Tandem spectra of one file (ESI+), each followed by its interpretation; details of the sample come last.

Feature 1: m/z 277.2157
strong (>30%): 203.1428 [C14H19O+] 259.2053 [C18H27O+] 217.1946 [C16H25+]
medium (5-30%): 231.2103 [C17H27+] 241.1946 [C18H25+] 175.1479 [C13H19+] 135.0802 [C9H11O+] 121.1009 [C9H13+] 201.1635 [C15H21+] 161.1323 [C12H17+] 137.0959 [C9H13O+] 109.1009 [C8H13+] 95.0852 [C7H11+] 135.1166 [C10H15+]
What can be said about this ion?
Composition C18H29O2+; not identified further. (p = 1.00). tR 16.0 min.

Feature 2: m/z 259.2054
strong (>30%): 259.2053 [C18H27O+ (precursor)]
medium (5-30%): 241.1947 [C18H25+] 231.2104 [C17H27+] 203.1427 [C14H19O+] 217.1946 [C16H25+] 242.0900 175.1478 [C13H19+]
weak (<5%): 201.1636 [C15H21+] 109.1010 [C8H13+] 161.1328 [C12H17+] 171.1164 [C13H15+] 189.1274 [C13H17O+] 225.8857 185.1320 [C14H17+]
Annotation?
Composition C18H27O+; not identified further. (p = 1.00) May be an in-source fragment of scan 1. tR 16.0 min.

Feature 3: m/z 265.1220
strong (>30%): 219.1166 [C17H15+]
medium (5-30%): 237.1273 [C17H17O+] 204.0932 [C16H12+•] 265.1238 [C18H17O2+ (precursor)] 247.1117 [C18H15O+] 205.1010 [C16H13+]
weak (<5%): 229.1009 [C18H13+] 195.1167 [C15H15+] 223.1117 232.0878 193.1013
Best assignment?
Composition C18H17O2+; not identified further. (p = 0.99). tR 16.6 min.

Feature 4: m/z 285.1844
strong (>30%): 225.1270 [C16H17O+] 285.1860 [C19H25O2+ (precursor)] 85.0646 [C5H9O+] 267.1750
medium (5-30%): 197.1327 [C15H17+] 207.1159 [C16H15+] 225.1629 [C17H21+] 243.1376 [C16H19O2+] 183.1160 [C14H15+] 257.1897 [C18H25O+] 155.0857 [C12H11+] 215.1403 95.0850 [C7H11+] 243.1742 [C17H23O+]
Which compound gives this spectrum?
Composition C19H25O2+; not identified further. (p = 1.00). tR 17.3 min.

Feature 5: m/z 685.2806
strong (>30%): 403.1722 [C20H28NaO7+] 305.0990 [C14H18NaO6+] 569.1980 [C28H34NaO11+]
medium (5-30%): 685.2809 [C34H46NaO13+ (precursor)] 149.0229 [C8H5O3+] 453.1157 [C22H22NaO9+] 404.1777 570.2001 306.1038 99.0075 [C4H3O3+]
weak (<5%): 157.0496 [C7H9O4+] 199.1329 189.0542 207.0650
What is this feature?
Likely formula C34H46O13 ([M+Na]+, ion C34H46NaO13+). (p = 0.94). tR 17.7 min.

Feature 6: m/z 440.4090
strong (>30%): 340.3201 [C21H42NO2+] 283.2625 [C18H35O2+]
medium (5-30%): 440.4086 [C27H54NO3+ (precursor)] 300.2892 [C18H38NO2+] 276.1222 332.1848 102.0910 [C5H12NO+] 214.1042 89.0593
weak (<5%): 249.1822 123.1163 [C9H15+] 81.0696 [C6H9+] 62.0598 171.0989
Identity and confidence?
Likely formula C27H53NO3 ([M+H]+, ion C27H54NO3+). (p = 0.95). tR 17.8 min.
Ranked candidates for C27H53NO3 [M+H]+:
  CCCCCCCCCCCCCCCC(=O)OCCN1C(C)(C)CC(O)CC1(C)C (in silico) 0.20
  other 0.80

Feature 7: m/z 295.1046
strong (>30%): 162.0523 [C7H7F3N+] 108.0805 [C7H10N+] 295.1055 [C15H14F3N2O+ (precursor)]
medium (5-30%): 134.0598 [C8H8NO+] 106.0649 [C7H8N+]
weak (<5%): 93.0571 152.0703 142.0464 149.0228 293.1090 193.0499 189.0546
Identity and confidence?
Likely formula C15H13F3N2O ([M+H]+, ion C15H14F3N2O+). (p = 1.00). tR 17.8 min.
Ranked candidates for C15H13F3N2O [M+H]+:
  1-(4-methylphenyl)-3-[3-(trifluoromethyl)phenyl]urea, Cc1ccc(NC(=O)Nc2cccc(C(F)(F)F)c2)cc1 0.48
  1-(2-methylphenyl)-3-[3-(trifluoromethyl)phenyl]urea, Cc1ccccc1NC(=O)Nc1cccc(C(F)(F)F)c1 0.09
  other 0.43

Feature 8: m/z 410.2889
strong (>30%): 73.0644 [C4H9O+]
medium (5-30%): 320.2208 [C19H30NO3+] 175.1478 [C13H19+] 193.1581 [C13H21O+] 128.0704 [C6H10NO2+] 199.0567 131.1062 [C7H15O2+] 149.1317 [C11H17+] 236.1998 [C15H26NO+] 123.1166 [C9H15+]
weak (<5%): 220.1689 [C14H22NO+] 200.0612 107.0854 260.1060
Annotation?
Composition C23H40NO5+; not identified further. (p = 0.94). tR 18.3 min.

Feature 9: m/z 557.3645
strong (>30%): 299.1823 [C14H28NaO5+] 285.1667 [C13H26NaO5+] 281.1719 [C14H26NaO4+] 295.1875 [C15H28NaO4+] 557.3663 [C28H54NaO9+ (precursor)]
medium (5-30%): 149.0228 [C8H5O3+]
weak (<5%): 396.2358 300.1844 296.1909 282.1753 286.1706 253.1058 125.0206 169.0457
Best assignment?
Likely formula C28H54O9 ([M+Na]+, ion C28H54NaO9+). (p = 0.92). tR 18.5 min.

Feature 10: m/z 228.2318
strong (>30%): 228.2319 [C14H30NO+ (precursor)]
weak (<5%): 130.1585 [C8H20N+] 116.1065 [C6H14NO+] 71.0853 [C5H11+] 172.1696 [C10H22NO+] 102.0910 [C5H12NO+] 185.2321
Which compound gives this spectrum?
Likely formula C14H29NO ([M+H]+, ion C14H30NO+). (p = 0.95). tR 18.9 min.

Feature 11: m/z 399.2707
strong (>30%): 399.2710 [C20H40NaO6+ (precursor)]
medium (5-30%): 231.0836 [C8H16NaO6+]
weak (<5%): 341.2658 [C18H38NaO4+] 232.0866 342.2690
Best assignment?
Likely formula C20H40O6 ([M+Na]+, ion C20H40NaO6+). (p = 0.92). tR 19.1 min.
Ranked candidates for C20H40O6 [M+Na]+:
  2-[2-[2-(2-dodecoxyethoxy)ethoxy]ethoxy]acetic acid, CCCCCCCCCCCCOCCOCCOCCOCC(=O)O 0.12
  other 0.88

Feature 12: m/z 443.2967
strong (>30%): 275.1097 [C10H20NaO7+] 443.2971 [C22H44NaO7+ (precursor)]
medium (5-30%): 276.1130
weak (<5%): 385.2920 [C20H42NaO5+] 217.1043
Which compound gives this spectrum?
Likely formula C22H44O7 ([M+Na]+, ion C22H44NaO7+). (p = 0.99). tR 19.2 min.
Ranked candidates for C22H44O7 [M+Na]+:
  3,6,9,12,15-Pentaoxaheptacosanoicacid, CCCCCCCCCCCCOCCOCCOCCOCCOCC(=O)O 0.30
  CCCCCCCCCCCCOC(=O)COCCOCCOCCOCCO (in silico) 0.06
  other 0.64

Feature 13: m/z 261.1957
strong (>30%): 177.1021 [C10H13N2O+] 261.1962 [C16H25N2O+ (precursor)]
medium (5-30%): 149.1071 [C9H13N2+] 162.0784
weak (<5%): 246.1719
Which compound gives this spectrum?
Composition C16H25N2O+; not identified further. (p = 0.98). tR 19.3 min.

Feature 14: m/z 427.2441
strong (>30%): 315.1196 [C16H20NaO5+] 427.2413 [C24H36NaO5+ (precursor)] 167.1040 [C8H16NaO2+] 189.0152 [C8H6NaO4+] 301.1413 [C16H22NaO4+]
medium (5-30%): 149.0218 171.0031 109.1002 [C8H13+] 193.0477 235.0524 95.0845 [C7H11+] 217.0844 214.0533 269.7344
What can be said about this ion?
Likely formula C24H36O5 ([M+Na]+, ion C24H36NaO5+). Likely class: Benzene and substituted derivatives. (p = 0.96). tR 20.6 min.
Ranked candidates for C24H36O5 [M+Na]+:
  CCCCC(CC)COC(=O)c1ccccc1C(=O)OCC(CC)CCC(C)=O (in silico) 0.08
  2-O-octanoyl 1-O-octyl benzene-1,2-dicarboxylate, CCCCCCCCOC(=O)c1ccccc1C(=O)OC(=O)CCCCCCC 0.05
  other 0.87

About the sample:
MS platform: Q Exactive
Run details: run type: blank
Title: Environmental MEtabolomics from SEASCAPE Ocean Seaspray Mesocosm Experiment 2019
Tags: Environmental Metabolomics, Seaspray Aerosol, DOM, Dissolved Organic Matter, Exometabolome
